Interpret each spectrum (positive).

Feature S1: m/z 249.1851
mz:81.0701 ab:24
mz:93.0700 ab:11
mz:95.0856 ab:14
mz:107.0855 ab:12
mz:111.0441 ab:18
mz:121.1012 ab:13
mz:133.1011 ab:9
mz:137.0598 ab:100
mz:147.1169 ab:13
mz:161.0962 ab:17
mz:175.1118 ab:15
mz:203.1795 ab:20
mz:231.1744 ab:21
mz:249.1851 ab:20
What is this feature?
Composition C16H25O2+; not identified further. Retention 351 s.
Peak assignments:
m/z 81.0701 C6H9+
m/z 93.0700 C7H9+
m/z 95.0856 C7H11+
m/z 107.0855 C8H11+
m/z 111.0441 C6H7O2+
m/z 137.0598 C8H9O2+
m/z 161.0962 C11H13O+ loss of C5H12O
m/z 175.1118 C12H15O+ loss of C4H10O
m/z 203.1795 C15H23+ loss of CH2O2
m/z 231.1744 C16H23O+ loss of H2O
m/z 249.1851 C16H25O2+ precursor

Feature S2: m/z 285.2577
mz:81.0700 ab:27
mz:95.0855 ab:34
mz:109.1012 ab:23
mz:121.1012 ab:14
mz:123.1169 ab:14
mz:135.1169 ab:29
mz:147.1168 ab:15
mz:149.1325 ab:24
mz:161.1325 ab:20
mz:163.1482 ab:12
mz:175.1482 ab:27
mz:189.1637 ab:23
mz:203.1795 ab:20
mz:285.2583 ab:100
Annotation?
Composition C21H33+; not identified further. Class: Steroids and steroid derivatives. Retention 351 s.
Possible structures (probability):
0.46 pregnanediol, CC(O)C1CCC2C3CCC4CC(O)CCC4(C)C3CCC12C as [M+H-2H2O]+
0.04 5alpha-pregnene-3beta-ol, C=CC1CCC2C3CCC4CC(O)CCC4(C)C3CCC12C as [M+H-H2O]+
0.50 none of these
Peak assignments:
m/z 81.0700 C6H9+
m/z 95.0855 C7H11+
m/z 109.1012 C8H13+
m/z 123.1169 C9H15+
m/z 149.1325 C11H17+
m/z 161.1325 C12H17+
m/z 163.1482 C12H19+
m/z 175.1482 C13H19+
m/z 189.1637 C14H21+ loss of C7H12
m/z 203.1795 C15H23+ loss of C6H10
m/z 285.2583 C21H33+ precursor

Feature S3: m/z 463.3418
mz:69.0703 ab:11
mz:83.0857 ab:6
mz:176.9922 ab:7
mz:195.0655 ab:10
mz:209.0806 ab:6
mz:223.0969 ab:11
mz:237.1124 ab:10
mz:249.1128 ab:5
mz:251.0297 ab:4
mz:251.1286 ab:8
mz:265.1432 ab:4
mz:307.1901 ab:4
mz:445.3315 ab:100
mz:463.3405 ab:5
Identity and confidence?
Composition C28H47O5+; not identified further. Retention 353 s.
Peak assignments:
m/z 69.0703 C5H9+
m/z 83.0857 C6H11+
m/z 195.0655 C10H11O4+
m/z 209.0806 C11H13O4+
m/z 223.0969 C12H15O4+
m/z 237.1124 C13H17O4+
m/z 249.1128 C14H17O4+
m/z 251.1286 C14H19O4+
m/z 265.1432 C15H21O4+
m/z 307.1901 C18H27O4+
m/z 445.3315 C28H45O4+ loss of H2O
m/z 463.3405 C28H47O5+ precursor

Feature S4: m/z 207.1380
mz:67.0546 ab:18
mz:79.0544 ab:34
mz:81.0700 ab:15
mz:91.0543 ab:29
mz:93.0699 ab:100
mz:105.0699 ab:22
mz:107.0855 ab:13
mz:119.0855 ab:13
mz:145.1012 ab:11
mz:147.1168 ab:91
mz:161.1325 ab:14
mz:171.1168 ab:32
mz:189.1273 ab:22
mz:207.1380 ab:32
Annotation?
Composition C13H19O2+; not identified further. Retention 354 s.
Peak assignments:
m/z 67.0546 C5H7+
m/z 79.0544 C6H7+
m/z 81.0700 C6H9+
m/z 91.0543 C7H7+
m/z 93.0699 C7H9+
m/z 105.0699 C8H9+
m/z 107.0855 C8H11+
m/z 119.0855 C9H11+ loss of C4H8O2
m/z 161.1325 C12H17+ loss of CH2O2
m/z 171.1168 C13H15+ loss of 2 H2O
m/z 189.1273 C13H17O+ loss of H2O
m/z 207.1380 C13H19O2+ precursor

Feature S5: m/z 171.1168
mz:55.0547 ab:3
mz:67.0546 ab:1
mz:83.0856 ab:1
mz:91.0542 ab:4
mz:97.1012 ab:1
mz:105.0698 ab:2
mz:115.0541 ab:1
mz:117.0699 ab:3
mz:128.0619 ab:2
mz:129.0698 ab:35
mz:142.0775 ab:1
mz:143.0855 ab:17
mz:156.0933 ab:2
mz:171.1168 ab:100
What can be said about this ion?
Composition C13H15+; not identified further. Retention 354 s.
Peak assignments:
m/z 55.0547 C4H7+
m/z 91.0542 C7H7+ loss of C6H8
m/z 105.0698 C8H9+ loss of C5H6
m/z 117.0699 C9H9+ loss of C4H6
m/z 129.0698 C10H9+ loss of C3H6
m/z 143.0855 C11H11+ loss of C2H4
m/z 171.1168 C13H15+ precursor

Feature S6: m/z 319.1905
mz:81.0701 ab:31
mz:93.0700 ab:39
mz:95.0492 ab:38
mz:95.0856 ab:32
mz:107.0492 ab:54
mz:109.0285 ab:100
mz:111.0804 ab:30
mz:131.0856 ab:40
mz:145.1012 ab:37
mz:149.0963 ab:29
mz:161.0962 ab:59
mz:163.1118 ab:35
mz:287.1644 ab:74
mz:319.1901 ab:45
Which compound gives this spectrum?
Composition C19H27O4+; not identified further. Retention 355 s.
Peak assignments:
m/z 81.0701 C6H9+
m/z 93.0700 C7H9+
m/z 95.0492 C6H7O+
m/z 95.0856 C7H11+
m/z 107.0492 C7H7O+
m/z 109.0285 C6H5O2+
m/z 111.0804 C7H11O+
m/z 149.0963 C10H13O+
m/z 161.0962 C11H13O+
m/z 163.1118 C11H15O+
m/z 287.1644 C18H23O3+ loss of CH4O
m/z 319.1901 C19H27O4+ precursor

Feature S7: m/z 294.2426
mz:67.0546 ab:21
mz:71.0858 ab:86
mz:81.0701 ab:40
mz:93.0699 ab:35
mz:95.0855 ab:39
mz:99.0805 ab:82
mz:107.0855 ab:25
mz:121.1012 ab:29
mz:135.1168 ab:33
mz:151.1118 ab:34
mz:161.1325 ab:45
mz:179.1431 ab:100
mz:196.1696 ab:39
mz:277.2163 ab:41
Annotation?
Composition C18H32NO2+; not identified further. Retention 356 s.
Peak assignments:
m/z 67.0546 C5H7+
m/z 71.0858 C5H11+
m/z 81.0701 C6H9+
m/z 93.0699 C7H9+
m/z 95.0855 C7H11+
m/z 99.0805 C6H11O+
m/z 107.0855 C8H11+
m/z 151.1118 C10H15O+
m/z 161.1325 C12H17+
m/z 179.1431 C12H19O+
m/z 196.1696 C12H22NO+ loss of C6H10O
m/z 277.2163 C18H29O2+ loss of NH3

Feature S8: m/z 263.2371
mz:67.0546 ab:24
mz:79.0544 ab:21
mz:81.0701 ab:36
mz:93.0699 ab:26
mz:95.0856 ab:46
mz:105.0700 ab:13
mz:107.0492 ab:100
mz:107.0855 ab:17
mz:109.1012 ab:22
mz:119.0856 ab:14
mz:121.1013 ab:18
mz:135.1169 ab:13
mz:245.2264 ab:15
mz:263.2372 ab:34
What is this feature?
Composition C18H31O+; not identified further. Class: Fatty Acyls. Retention 358 s.
Peak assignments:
m/z 67.0546 C5H7+
m/z 79.0544 C6H7+
m/z 81.0701 C6H9+
m/z 93.0699 C7H9+
m/z 95.0856 C7H11+
m/z 105.0700 C8H9+
m/z 107.0492 C7H7O+
m/z 107.0855 C8H11+
m/z 109.1012 C8H13+
m/z 119.0856 C9H11+
m/z 245.2264 C18H29+ loss of H2O
m/z 263.2372 C18H31O+ precursor

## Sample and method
Source given for the study: environmental samples
Acquired on: Q Exactive
Study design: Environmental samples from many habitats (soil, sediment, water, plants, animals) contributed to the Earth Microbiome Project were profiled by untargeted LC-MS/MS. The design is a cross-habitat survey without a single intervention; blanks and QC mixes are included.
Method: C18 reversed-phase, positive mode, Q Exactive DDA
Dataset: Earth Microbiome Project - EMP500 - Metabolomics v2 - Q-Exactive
Keywords: Earth Microbiome Project, Sequencing, Soil, Sediment, Animal, Water
